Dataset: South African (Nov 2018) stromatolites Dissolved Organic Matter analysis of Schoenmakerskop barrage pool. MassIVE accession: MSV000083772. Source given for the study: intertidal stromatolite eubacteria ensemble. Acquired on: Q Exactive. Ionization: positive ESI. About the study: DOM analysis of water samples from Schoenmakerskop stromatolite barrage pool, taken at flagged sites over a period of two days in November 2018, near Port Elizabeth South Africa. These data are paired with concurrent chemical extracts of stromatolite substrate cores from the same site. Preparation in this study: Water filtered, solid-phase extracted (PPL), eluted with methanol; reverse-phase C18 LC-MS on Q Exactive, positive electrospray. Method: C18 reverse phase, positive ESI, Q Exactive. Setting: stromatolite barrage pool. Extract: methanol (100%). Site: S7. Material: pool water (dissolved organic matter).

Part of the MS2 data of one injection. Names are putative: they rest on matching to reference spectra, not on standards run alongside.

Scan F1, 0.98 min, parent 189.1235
[86.0965, 999] (C5H12N+)
[118.0862, 465] (C5H12NO2+ (C3H5NO lost))
[143.1179, 138] (C7H15N2O+ (CH2O2 lost))
[189.1233, 69] (C8H17N2O3+ (precursor))
-> C8H17N2O3+; most likely C8H16N2O3 as [M+H]+. No structure assigned. Likely class: Carboxylic acids and derivatives. Estimated probability 0.97.

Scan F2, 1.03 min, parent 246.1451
[83.0605, 298] (C4H7N2+)
[84.0445, 297] (C4H6NO+)
[86.0965, 379] (C5H12N+)
[102.0550, 102] (C4H8NO2+)
[118.0863, 293] (C5H12NO2+)
[147.0765, 343] (C5H11N2O3+ (C5H9NO lost))
[182.1291, 177] (C9H16N3O+ (CH2O2 + H2O lost))
[183.1129, 758] (C9H15N2O2+ (CH5NO2 lost))
[228.1348, 999] (C10H18N3O3+ (H2O lost))
[229.1185, 472] (C10H17N2O4+ (NH3 lost))
-> C10H20N3O4+; most likely C10H19N3O4 as [M+H]+. No structure assigned. Likely class: Carboxylic acids and derivatives. Estimated probability 0.94.
Structure candidates for C10H19N3O4 [M+H]+, most likely first: 0.45 Glutaminyl-Valine, CC(C)C(NC(=O)C(N)CCC(N)=O)C(=O)O | 0.55 other

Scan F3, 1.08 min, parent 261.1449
[84.0445, 25] (C4H6NO+)
[86.0965, 999] (C5H12N+)
[102.0550, 18] (C4H8NO2+)
[116.0707, 21] (C5H10NO2+)
[130.0499, 58] (C5H8NO3+)
[148.0605, 212] (C5H10NO4+)
[162.0762, 102] (C6H12NO4+ (C5H9NO lost))
[172.0427, 17]
[215.1394, 11] (C10H19N2O3+ (CH2O2 lost))
[261.1445, 128] (C11H21N2O5+ (precursor))
-> Leu-Glu, C11H20N2O5, [M+H]+, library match (level 2). SMILES CC(C)CC(N)C(=O)NC(CCC(=O)O)C(=O)O Ambiguous: Isoleucylglutamate (CCC(C)C(N)C(=O)NC(CCC(=O)O)C(=O)O) fits too.

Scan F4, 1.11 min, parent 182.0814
[91.0543, 81] (C7H7+ (C2H5NO3 lost))
[103.0390, 80]
[119.0492, 202] (C8H7O+ (CH5NO2 lost))
[123.0440, 352] (C7H7O2+ (C2H5NO lost))
[136.0757, 999] (C8H10NO+ (CH2O2 lost))
[147.0441, 181] (C9H7O2+ (H2O + NH3 lost))
[150.0551, 169]
[164.0705, 96]
[165.0547, 408] (C9H9O3+ (NH3 lost))
[182.0807, 259] (C9H12NO3+ (precursor))
-> C9H11NO3, seen as [M+H]+. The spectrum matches Tyrosine, NC(Cc1ccc(O)cc1)C(=O)O (MSI level 2).

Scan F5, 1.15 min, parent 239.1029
[91.0542, 43] (C7H7+ benzyl/tropylium)
[119.0492, 67] (C8H7O+)
[123.0440, 32] (C7H7O2+)
[136.0757, 999] (C8H10NO+ tyrosine immonium)
[147.0443, 39] (C9H7O2+ (C2H8N2O2 lost))
[165.0547, 223] (C9H9O3+ (C2H6N2O lost))
[182.0812, 274] (C9H12NO3+ (C2H3NO lost))
[193.0972, 181] (C10H13N2O2+ (CH2O2 lost))
[221.0933, 49]
[239.1033, 226] (C11H15N2O4+ (precursor))
-> Gly-Tyr, C11H14N2O4, [M+H]+, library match (level 2). SMILES NCC(=O)NC(Cc1ccc(O)cc1)C(=O)O

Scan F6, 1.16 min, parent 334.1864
[86.0966, 47] (C5H12N+)
[99.0440, 50] (C5H7O2+)
[100.1122, 43] (C6H14N+)
[144.1020, 83] (C7H14NO2+)
[201.1230, 24]
[236.1494, 294] (C10H22NO5+ (C5H6O2 lost))
[290.1482, 49]
[316.1279, 33]
[316.1756, 152] (C15H26NO6+ (H2O lost))
[334.1856, 999] (C15H28NO7+ (precursor))
-> Ion formula probably C15H28NO7+. Another ion of the same compound would help confirm this. Estimated probability 0.56.

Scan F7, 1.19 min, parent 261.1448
[84.0445, 54] (C4H6NO+)
[86.0966, 999] (C5H12N+)
[102.0549, 29] (C4H8NO2+)
[116.0707, 82] (C5H10NO2+)
[130.0499, 106] (C5H8NO3+)
[148.0605, 238] (C5H10NO4+)
[162.0762, 376] (C6H12NO4+ (C5H9NO lost))
[172.0427, 100]
[243.0787, 33]
[261.1451, 151] (C11H21N2O5+ (precursor))
-> [M+H]+ of C11H20N2O5. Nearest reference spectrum Leu-Glu, CC(C)CC(N)C(=O)NC(CCC(=O)O)C(=O)O; the fit is partial, so an isomer is as likely. (Organic acids and derivatives > Carboxylic acids and derivatives)

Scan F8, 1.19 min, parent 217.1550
[100.0757, 34] (C5H10NO+)
[114.0914, 40] (C6H12NO+)
[116.0706, 52] (C5H10NO2+)
[118.0863, 734] (C5H12NO2+ (C5H9NO lost))
[130.0863, 50] (C6H12NO2+ (C4H9NO lost))
[157.0965, 25]
[171.1492, 394] (C9H19N2O+ (CH2O2 lost))
[199.1438, 37] (C10H19N2O2+ (H2O lost))
[200.1281, 47] (C10H18NO3+ (NH3 lost))
[217.1548, 999] (C10H21N2O3+ (precursor))
-> C10H21N2O3+; most likely C10H20N2O3 as [M+H]+. No structure assigned. Likely class: Carboxylic acids and derivatives. Estimated probability 0.96.

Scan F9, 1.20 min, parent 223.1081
[107.0856, 43] (C8H11+)
[149.0233, 54] (C8H5O3+ (C3H10N2 lost))
[163.1117, 88]
[177.1029, 109] (C10H13N2O+ (CH2O2 lost))
[191.0816, 42] (C10H11N2O2+ (CH4O lost))
[195.0765, 44] (C9H11N2O3+ (C2H4 lost))
[205.0610, 63]
[205.0967, 186] (C11H13N2O2+ (H2O lost))
[205.1216, 48]
[223.1076, 999] (C11H15N2O3+ (precursor))
-> Composition C11H15N2O3+; not identified further. Estimated probability 0.97.

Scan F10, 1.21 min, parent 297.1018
[81.0449, 46] (C4H5N2+)
[84.0809, 39]
[122.0713, 999] (C6H8N3+)
[165.1024, 162] (C9H13N2O+)
[188.1185, 69] (C11H14N3+)
[205.1450, 51] (C11H17N4+ (CO3S lost))
[269.1067, 215] (C11H17N4O2S+ (CO lost))
[279.0964, 53]
[279.1363, 44]
[297.1025, 799] (C12H17N4O3S+ (precursor))
-> Composition C12H17N4O3S+; not identified further. Likely class: Diazines. Estimated probability 0.98.

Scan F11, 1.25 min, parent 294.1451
[84.0445, 86] (C4H6NO+)
[84.0809, 40] (C5H10N+)
[120.0808, 999] (C8H10N+)
[130.0499, 438] (C5H8NO3+)
[147.0764, 695] (C5H11N2O3+)
[165.1023, 65] (C9H13N2O+)
[203.1067, 37]
[221.1173, 98]
[276.1262, 43]
[277.1187, 101] (C14H17N2O4+ (NH3 lost))
-> Tentative: Phe-Gln (C14H19N3O4, [M+H]+), C(CC(N)=O)C(NC(=O)C(N)Cc1ccccc1)C(=O)O, or a close isomer.

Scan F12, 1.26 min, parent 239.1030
[116.0705, 54]
[119.0490, 65] (C8H7O+)
[123.0438, 62] (C7H7O2+)
[136.0757, 999] (C8H10NO+)
[147.0440, 44] (C9H7O2+ (C2H8N2O2 lost))
[165.0546, 357] (C9H9O3+ (C2H6N2O lost))
[182.0811, 478] (C9H12NO3+ (C2H3NO lost))
[193.0973, 309] (C10H13N2O2+ (CH2O2 lost))
[221.0932, 120]
[239.1032, 423] (C11H15N2O4+ (precursor))
-> [M+H]+ of C11H14N2O4. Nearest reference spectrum Gly-Tyr, NCC(=O)NC(Cc1ccc(O)cc1)C(=O)O; the fit is partial, so an isomer is as likely. Compound class: Organic acids and derivatives / Carboxylic acids and derivatives.

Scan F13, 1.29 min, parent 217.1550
[95.0492, 27]
[100.0756, 46] (C5H10NO+)
[114.0912, 43] (C6H12NO+)
[116.0705, 47] (C5H10NO2+)
[118.0862, 824] (C5H12NO2+ (C5H9NO lost))
[157.0966, 33] (C7H13N2O2+ (C3H8O lost))
[171.1491, 449] (C9H19N2O+ (CH2O2 lost))
[199.1439, 49] (C10H19N2O2+ (H2O lost))
[200.1278, 36] (C10H18NO3+ (NH3 lost))
[217.1546, 999] (C10H21N2O3+ (precursor))
-> C10H21N2O3+; most likely C10H20N2O3 as [M+H]+. No structure assigned. Likely class: Carboxylic acids and derivatives. Estimated probability 0.96.

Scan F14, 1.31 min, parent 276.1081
[84.0446, 63] (C4H6NO+)
[96.0444, 49] (C5H6NO+)
[98.0602, 65] (C5H8NO+)
[102.0549, 67] (C4H8NO2+)
[126.0550, 185] (C6H8NO2+)
[138.0550, 999] (C7H8NO2+)
[144.0656, 232] (C6H10NO3+)
[168.0657, 185] (C8H10NO3+)
[186.0763, 124] (C8H12NO4+ (C3H6O3 lost))
[216.1232, 260]
-> Composition C11H18NO7+; not identified further. Likely class: Organooxygen compounds. Estimated probability 1.00.

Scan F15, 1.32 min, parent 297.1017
[122.0713, 999] (C6H8N3+)
[136.0759, 54] (C8H10NO+)
[165.1023, 153] (C9H13N2O+)
[182.0809, 52] (C9H12NO3+)
[188.1184, 47] (C11H14N3+)
[205.1448, 43] (C11H17N4+ (CO3S lost))
[269.1067, 136] (C11H17N4O2S+ (CO lost))
[279.0967, 56]
[279.1358, 55]
[297.1025, 751] (C12H17N4O3S+ (precursor))
-> Composition C12H17N4O3S+; not identified further. Likely class: Diazines. Estimated probability 0.98.

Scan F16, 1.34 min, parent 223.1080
[107.0854, 36] (C8H11+)
[149.0234, 45] (C8H5O3+ (C3H10N2 lost))
[162.0786, 38] (C9H10N2O+•)
[163.1117, 71]
[177.1027, 130] (C10H13N2O+ (CH2O2 lost))
[191.0816, 54] (C10H11N2O2+ (CH4O lost))
[205.0624, 53]
[205.0970, 205] (C11H13N2O2+ (H2O lost))
[205.1221, 43]
[223.1080, 999] (C11H15N2O3+ (precursor))
-> Composition C11H15N2O3+; not identified further. Estimated probability 0.97.

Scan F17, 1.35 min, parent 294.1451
[84.0446, 78] (C4H6NO+)
[120.0808, 999] (C8H10N+)
[130.0499, 452] (C5H8NO3+)
[147.0764, 688] (C5H11N2O3+)
[165.1022, 63] (C9H13N2O+)
[203.1072, 42]
[221.1174, 131]
[249.1231, 44] (C13H17N2O3+ (CH3NO lost))
[276.1295, 57]
[277.1179, 112] (C14H17N2O4+ (NH3 lost))
-> Formula C14H19N3O4, ion [M+H]+. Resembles Phe-Gln (NC(=O)CCC(NC(=O)C(N)Cc1ccccc1)C(=O)O) but not peak for peak; possibly an isomer. (Organic acids and derivatives / Carboxylic acids and derivatives)

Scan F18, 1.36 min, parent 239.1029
[119.0490, 64] (C8H7O+)
[123.0439, 73] (C7H7O2+)
[136.0757, 999] (C8H10NO+)
[147.0441, 58] (C9H7O2+ (C2H8N2O2 lost))
[165.0546, 442] (C9H9O3+ (C2H6N2O lost))
[179.1041, 45]
[182.0812, 515] (C9H12NO3+ (C2H3NO lost))
[193.0972, 346] (C10H13N2O2+ (CH2O2 lost))
[221.0932, 137]
[239.1030, 479] (C11H15N2O4+ (precursor))
-> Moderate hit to Gly-Tyr, NCC(=O)NC(Cc1ccc(O)cc1)C(=O)O; C11H14N2O4 as [M+H]+. The formula is firmer than the structure. Class: Carboxylic acids and derivatives.

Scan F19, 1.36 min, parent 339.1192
[229.0974, 43] (C13H13N2O2+)
[257.0923, 97] (C14H13N2O3+ (CH6O4 lost))
[259.1081, 88] (C14H15N2O3+ (CH4O4 lost))
[275.1028, 208] (C14H15N2O4+ (CH2O2 + H2O lost))
[277.1180, 87] (C14H17N2O4+ (CH2O3 lost))
[293.1133, 72] (C14H17N2O5+ (CH2O2 lost))
[303.0983, 138] (C15H15N2O5+ (2 H2O lost))
[321.1084, 601] (C15H17N2O6+ (H2O lost))
[321.1457, 64]
[339.1191, 999] (C15H19N2O7+ (precursor))
-> C15H19N2O7+; most likely C15H18N2O7 as [M+H]+. No structure assigned. Estimated probability 0.71.

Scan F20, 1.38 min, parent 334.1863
[99.0441, 66] (C5H7O2+)
[100.1120, 16] (C6H14N+)
[144.1020, 80] (C7H14NO2+)
[173.0810, 24] (C8H13O4+)
[173.1285, 15]
[236.1494, 296] (C10H22NO5+ (C5H6O2 lost))
[290.1487, 33]
[316.1235, 19]
[316.1759, 193] (C15H26NO6+ (H2O lost))
[334.1854, 999] (C15H28NO7+ (precursor))
-> Ion formula probably C15H28NO7+. Another ion of the same compound would help confirm this. Estimated probability 0.78.

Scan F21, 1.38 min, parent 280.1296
[87.0555, 53] (C3H7N2O+)
[120.0808, 999] (C8H10N+)
[133.0607, 279] (C4H9N2O3+)
[136.0757, 60] (C8H10NO+)
[149.0237, 32]
[235.1086, 31] (C12H15N2O3+ (CH3NO lost))
[262.0804, 30]
[262.1119, 62]
[263.1027, 109] (C13H15N2O4+ (NH3 lost))
[263.1387, 33]
-> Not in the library, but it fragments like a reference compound (NC(CC(=O)NC(=O)Cc1ccccc1)C(=O)O) offset by +29.0265 = +CH3N. (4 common, 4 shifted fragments) So [M+H]+ of C13H17N3O4. The scaffold is a hypothesis.

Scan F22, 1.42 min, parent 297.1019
[81.0448, 45] (C4H5N2+)
[122.0713, 999] (C6H8N3+)
[136.0757, 44] (C8H10NO+)
[165.1023, 90] (C9H13N2O+)
[188.1185, 41] (C11H14N3+)
[251.1015, 47]
[269.1071, 94] (C11H17N4O2S+ (CO lost))
[279.0971, 51]
[279.1360, 49]
[297.1025, 720] (C12H17N4O3S+ (precursor))
-> Composition C12H17N4O3S+; not identified further. Likely class: Diazines. Estimated probability 0.98.

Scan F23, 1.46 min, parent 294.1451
[84.0446, 77] (C4H6NO+)
[84.0810, 49] (C5H10N+)
[120.0808, 999] (C8H10N+)
[130.0500, 432] (C5H8NO3+)
[147.0765, 764] (C5H11N2O3+)
[165.1026, 58] (C9H13N2O+)
[203.1064, 49]
[221.1173, 116]
[276.1265, 53]
[277.1180, 116] (C14H17N2O4+ (NH3 lost))
-> C14H19N3O4, [M+H]+: Phe-Gln or an isomer (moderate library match). c1(CC(N)C(=O)NC(CCC(N)=O)C(=O)O)ccccc1. (Carboxylic acids and derivatives)

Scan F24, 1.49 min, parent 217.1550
[95.0490, 22]
[100.0758, 48] (C5H10NO+)
[111.0441, 23]
[116.0706, 66] (C5H10NO2+)
[117.0742, 33]
[118.0863, 971] (C5H12NO2+ (C5H9NO lost))
[158.0812, 26]
[171.1492, 518] (C9H19N2O+ (CH2O2 lost))
[199.1440, 49] (C10H19N2O2+ (H2O lost))
[217.1544, 999] (C10H21N2O3+ (precursor))
-> C10H21N2O3+; most likely C10H20N2O3 as [M+H]+. No structure assigned. Likely class: Carboxylic acids and derivatives. Estimated probability 0.98.

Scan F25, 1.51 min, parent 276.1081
[84.0446, 62] (C4H6NO+)
[96.0445, 53] (C5H6NO+)
[98.0602, 68] (C5H8NO+)
[102.0549, 31]
[126.0551, 169] (C6H8NO2+)
[138.0551, 999] (C7H8NO2+)
[144.0656, 205] (C6H10NO3+)
[168.0657, 170] (C8H10NO3+)
[186.0763, 123] (C8H12NO4+ (C3H6O3 lost))
[216.1233, 100]
-> Composition C11H18NO7+; not identified further. Estimated probability 1.00.

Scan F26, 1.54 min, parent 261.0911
[86.0966, 81] (C5H12N+)
[98.0601, 45] (C5H8NO+)
[101.0420, 142] (C5H9S+)
[172.0428, 999] (C7H10NO2S+ (C3H7NO2 lost))
[183.1129, 49] (C9H15N2O2+ (CH2O2S lost))
[197.1284, 52] (C10H17N2O2+ (O2S lost))
[215.0850, 55] (C9H15N2O2S+ (CH2O2 lost))
[243.1344, 94]
[244.0635, 80] (C10H14NO4S+ (NH3 lost))
[261.0891, 325] (C10H17N2O4S+ (precursor))
-> C10H17N2O4S+; most likely C10H16N2O4S as [M+H]+. No structure assigned. Likely class: Carboxylic acids and derivatives. Estimated probability 0.91.

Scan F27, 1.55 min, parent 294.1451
[84.0446, 79] (C4H6NO+)
[120.0809, 999] (C8H10N+)
[130.0500, 410] (C5H8NO3+)
[147.0765, 730] (C5H11N2O3+)
[161.0962, 34]
[165.1026, 70] (C9H13N2O+)
[203.1068, 36]
[221.1173, 102]
[276.1266, 53]
[277.1183, 112] (C14H17N2O4+ (NH3 lost))
-> C14H19N3O4, [M+H]+: Phe-Gln or an isomer (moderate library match). NC(=O)CCC(NC(=O)C(N)Cc1ccccc1)C(=O)O

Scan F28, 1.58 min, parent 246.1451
[86.0966, 410] (C5H12N+)
[87.0554, 411] (C3H7N2O+)
[98.0238, 190] (C4H4NO2+)
[132.1020, 214] (C6H14NO2+)
[141.1023, 679] (C7H13N2O+)
[166.0864, 999] (C9H12NO2+ (CH8N2O2 lost))
[187.1078, 597] (C8H15N2O3+ (C2H5NO lost))
[200.1396, 282] (C9H18N3O2+ (CH2O2 lost))
[212.0918, 959]
[229.1186, 413] (C10H17N2O4+ (NH3 lost))
-> C10H20N3O4+; most likely C10H19N3O4 as [M+H]+. No structure assigned. Likely class: Carboxylic acids and derivatives. Estimated probability 0.98.
Structure candidates for C10H19N3O4 [M+H]+, most likely first: 0.18 Asparaginyl-Isoleucine, CCC(C)C(NC(=O)C(N)CC(N)=O)C(=O)O | 0.04 Asn-Leu, CC(C)CC(NC(=O)C(N)CC(N)=O)C(=O)O | 0.78 other

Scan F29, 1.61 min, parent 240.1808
[87.0442, 295] (C4H7O2+)
[89.0598, 474] (C4H9O2+)
[107.0704, 51] (C4H11O3+)
[133.0860, 281]
[151.0967, 56] (C6H15O4+ (C4H11NO lost))
[155.0702, 45]
[177.1127, 58] (C8H17O4+ (C2H9NO lost))
[194.0806, 32]
[195.1228, 999] (C8H19O5+ (C2H7N lost))
[222.0750, 38]
-> C10H26NO5+; most likely C10H22O5 as [M+NH4]+. No structure assigned. Likely class: Organooxygen compounds. Estimated probability 0.93.
Structure candidates for C10H22O5 [M+NH4]+, most likely first: 0.43 3,6,9,12-Tetraoxatetradecan-1-ol, CCOCCOCCOCCOCCO | 0.57 other

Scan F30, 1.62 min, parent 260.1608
[83.0605, 323] (C4H7N2+)
[84.0445, 302] (C4H6NO+)
[86.0965, 546] (C5H12N+)
[129.0659, 193] (C5H9N2O2+)
[132.1019, 254] (C6H14NO2+)
[181.0734, 294] (C9H11NO3+•)
[196.1446, 228] (C10H18N3O+ (CH2O2 + H2O lost))
[197.1285, 705] (C10H17N2O2+ (CH5NO2 lost))
[242.1501, 999] (C11H20N3O3+ (H2O lost))
[243.1341, 364] (C11H19N2O4+ (NH3 lost))
-> C11H22N3O4+; most likely C11H21N3O4 as [M+H]+. No structure assigned. Likely class: Carboxylic acids and derivatives. Estimated probability 0.96.
Structure candidates for C11H21N3O4 [M+H]+, most likely first: 0.10 Gln-Ile, CCC(C)C(NC(=O)C(N)CCC(N)=O)C(=O)O | 0.06 Gln-Leu, CC(C)CC(NC(=O)C(N)CCC(N)=O)C(=O)O | 0.84 other

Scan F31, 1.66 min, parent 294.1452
[84.0446, 87] (C4H6NO+)
[84.0809, 79] (C5H10N+)
[120.0808, 999] (C8H10N+)
[130.0500, 423] (C5H8NO3+)
[147.0764, 652] (C5H11N2O3+)
[165.1023, 66] (C9H13N2O+)
[203.1072, 91]
[221.1170, 178]
[276.1276, 101]
[277.1190, 134] (C14H17N2O4+ (NH3 lost))
-> [M+H]+ of C14H19N3O4. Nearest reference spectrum Phe-Gln, NC(=O)CCC(NC(=O)C(N)Cc1ccccc1)C(=O)O; the fit is partial, so an isomer is as likely.

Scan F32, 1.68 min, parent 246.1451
[86.0965, 383] (C5H12N+)
[87.0554, 382] (C3H7N2O+)
[98.0237, 177] (C4H4NO2+)
[132.1020, 201] (C6H14NO2+)
[141.1022, 671] (C7H13N2O+)
[166.0863, 999] (C9H12NO2+ (CH8N2O2 lost))
[187.1078, 577] (C8H15N2O3+ (C2H5NO lost))
[200.1397, 293] (C9H18N3O2+ (CH2O2 lost))
[212.0918, 991]
[229.1186, 452] (C10H17N2O4+ (NH3 lost))
-> C10H20N3O4+; most likely C10H19N3O4 as [M+H]+. No structure assigned. Likely class: Carboxylic acids and derivatives. Estimated probability 0.98.
Structure candidates for C10H19N3O4 [M+H]+, most likely first: 0.18 Asparaginyl-Isoleucine, CCC(C)C(NC(=O)C(N)CC(N)=O)C(=O)O | 0.04 Asn-Leu, CC(C)CC(NC(=O)C(N)CC(N)=O)C(=O)O | 0.78 other

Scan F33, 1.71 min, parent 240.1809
[87.0442, 271] (C4H7O2+)
[89.0598, 473] (C4H9O2+)
[103.0391, 47] (C4H7O3+)
[107.0703, 46] (C4H11O3+)
[133.0860, 289]
[151.0967, 53] (C6H15O4+ (C4H11NO lost))
[155.0703, 45]
[177.1123, 66] (C8H17O4+ (C2H9NO lost))
[195.1229, 999] (C8H19O5+ (C2H7N lost))
[222.0748, 35]
-> C10H26NO5+; most likely C10H22O5 as [M+NH4]+. No structure assigned. Likely class: Organooxygen compounds. Estimated probability 0.94.
Structure candidates for C10H22O5 [M+NH4]+, most likely first: 0.43 3,6,9,12-Tetraoxatetradecan-1-ol, CCOCCOCCOCCOCCO | 0.57 other

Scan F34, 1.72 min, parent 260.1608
[83.0606, 328] (C4H7N2+)
[84.0445, 309] (C4H6NO+)
[86.0965, 599] (C5H12N+)
[129.0658, 214] (C5H9N2O2+)
[132.1019, 265] (C6H14NO2+)
[181.0733, 195] (C9H11NO3+•)
[196.1446, 236] (C10H18N3O+ (CH2O2 + H2O lost))
[197.1284, 755] (C10H17N2O2+ (CH5NO2 lost))
[242.1501, 999] (C11H20N3O3+ (H2O lost))
[243.1341, 400] (C11H19N2O4+ (NH3 lost))
-> C11H22N3O4+; most likely C11H21N3O4 as [M+H]+. No structure assigned. Likely class: Carboxylic acids and derivatives. Estimated probability 0.97.
Structure candidates for C11H21N3O4 [M+H]+, most likely first: 0.10 Gln-Ile, CCC(C)C(NC(=O)C(N)CCC(N)=O)C(=O)O | 0.06 Gln-Leu, CC(C)CC(NC(=O)C(N)CCC(N)=O)C(=O)O | 0.84 other

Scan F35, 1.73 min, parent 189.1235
[75.0556, 187] (C2H7N2O+)
[86.0966, 999] (C5H12N+)
[87.0441, 13]
[111.0442, 12]
[115.0393, 12]
[125.0598, 23]
[132.1020, 520] (C6H14NO2+ (C2H3NO lost))
[143.1180, 776] (C7H15N2O+ (CH2O2 lost))
[171.1133, 15]
[189.1244, 46] (C8H17N2O3+ (precursor))
-> C8H17N2O3+; most likely C8H16N2O3 as [M+H]+. No structure assigned. Likely class: Carboxylic acids and derivatives. Estimated probability 0.97.
Structure candidates for C8H16N2O3 [M+H]+, most likely first: 0.15 Gly-Ile, CCC(C)C(NC(=O)CN)C(=O)O | 0.12 Gly-Leu, CC(C)CC(NC(=O)CN)C(=O)O | 0.73 other

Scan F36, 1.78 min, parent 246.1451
[86.0965, 344] (C5H12N+)
[87.0554, 471] (C3H7N2O+)
[110.0237, 226] (C5H4NO2+)
[132.1019, 209] (C6H14NO2+)
[141.1022, 677] (C7H13N2O+)
[166.0863, 999] (C9H12NO2+ (CH8N2O2 lost))
[187.1078, 602] (C8H15N2O3+ (C2H5NO lost))
[200.1394, 282] (C9H18N3O2+ (CH2O2 lost))
[212.0918, 945]
[229.1185, 390] (C10H17N2O4+ (NH3 lost))
-> C10H20N3O4+; most likely C10H19N3O4 as [M+H]+. No structure assigned. Likely class: Carboxylic acids and derivatives. Estimated probability 0.99.
Structure candidates for C10H19N3O4 [M+H]+, most likely first: 0.18 Asparaginyl-Isoleucine, CCC(C)C(NC(=O)C(N)CC(N)=O)C(=O)O | 0.04 Asn-Leu, CC(C)CC(NC(=O)C(N)CC(N)=O)C(=O)O | 0.78 other

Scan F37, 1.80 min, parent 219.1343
[86.0965, 704] (C5H12N+)
[87.0554, 71] (C3H7N2O+)
[128.1070, 53]
[132.1019, 999] (C6H14NO2+ (C3H5NO2 lost))
[155.1180, 12] (C8H15N2O+ (CH2O2 + H2O lost))
[173.1285, 647] (C8H17N2O2+ (CH2O2 lost))
[201.1063, 13]
[201.1271, 99]
-> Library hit: Serylleucine; C9H18N2O4; [M+H]+; CC(C)CC(NC(=O)C(N)CO)C(=O)O. A positional isomer or stereoisomer could give the same spectrum. (Carboxylic acids and derivatives)

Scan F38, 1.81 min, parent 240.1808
[87.0441, 306] (C4H7O2+)
[89.0597, 481] (C4H9O2+)
[103.0389, 35]
[107.0702, 52] (C4H11O3+)
[133.0858, 314]
[151.0965, 50] (C6H15O4+ (C4H11NO lost))
[155.0703, 46]
[177.1122, 68] (C8H17O4+ (C2H9NO lost))
[195.1227, 999] (C8H19O5+ (C2H7N lost))
[222.0744, 26]
-> C10H26NO5+; most likely C10H22O5 as [M+NH4]+. No structure assigned. Likely class: Organooxygen compounds. Estimated probability 0.94.
Structure candidates for C10H22O5 [M+NH4]+, most likely first: 0.43 3,6,9,12-Tetraoxatetradecan-1-ol, CCOCCOCCOCCOCCO | 0.57 other
